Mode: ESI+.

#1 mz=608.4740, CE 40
83.0854 <3>
89.0598 <8>
95.0854 <3>
133.0857 <3>
228.9979 <6>
230.9937 <3>
309.2788 <100> "C20H37O2+"
Which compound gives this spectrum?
Likely formula C32H62O9 ([M+NH4]+, ion C32H66NO9+). Class: Fatty Acyls. Confidence 0.98.
Candidates for C32H62O9 [M+NH4]+, with the chance of each: CCCCCCCCC=CCCCCCCCC(=O)OCCOCCOCCOCCOCCOCCOCCO (in silico) (0.21); something else (0.79)

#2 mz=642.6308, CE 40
308.2953 <30> "C20H38NO+"
335.3426 <100> "C22H43N2+"
642.6301 <21> "precursor"
Annotation?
Likely formula C42H80N3O ([M]+, ion C42H80N3O+). Confidence 0.92.
Candidates for C42H80N3O [M]+, with the chance of each: CCCCCCCCC=CCCCCCCCCC1=NCC[N+]1(C)CCNC(=O)CCCCCCCC=CCCCCCCCC (0.32); CCCCCCCCC=CCCCCCCCC(=O)NCC[N+]1(CC)CCN=C1CCCCCCCC=CCCCCCCCC (0.23); something else (0.45)

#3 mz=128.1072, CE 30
55.0544 <4> "C4H7+ (C3H7NO lost)"
56.0495 <1> "C3H6N+ (C4H8O lost)"
57.0447 <3>
58.0289 <4> "C2H4NO+ (C5H10 lost)"
58.0651 <2> "C3H8N+ (C4H6O lost)"
59.9304 <6>
60.0444 <1> "C2H6NO+ (C5H8 lost)"
67.0416 <1>
67.0543 <1> "C5H7+ (C2H7NO lost)"
69.0699 <3> "C5H9+ (C2H5NO lost)"
70.0653 <12> "C4H8N+ (C3H6O lost)"
71.0604 <2>
72.0808 <1> "C4H10N+ (C3H4O lost)"
73.8993 <1>
80.0495 <1> "C5H6N+ (C2H8O lost)"
82.0653 <20> "C5H8N+ (C2H6O lost)"
83.0604 <1>
83.0856 <2> "C6H11+ (CH3NO lost)"
84.0807 <3> "C5H10N+ (C2H4O lost)"
86.0603 <4> "C4H8NO+ (C3H6 lost)"
86.0715 <7>
86.9412 <3>
97.0647 <1> "C6H9O+ (CH5N lost)"
98.0602 <8> "C5H8NO+ (C2H6 lost)"
99.0681 <13>
100.0758 <5> "C5H10NO+ (C2H4 lost)"
100.0868 <1>
100.1122 <1> "C6H14N+ (CO lost)"
104.9520 <6>
110.0600 <3>
110.0965 <2> "C7H12N+ (H2O lost)"
111.0553 <1>
113.0833 <2>
118.9672 <2>
126.0916 <1>
128.1071 <100> "precursor"
Which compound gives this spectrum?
The ion is C7H14NO+. Confidence 0.97.

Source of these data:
Study organism: Homo sapiens
Project: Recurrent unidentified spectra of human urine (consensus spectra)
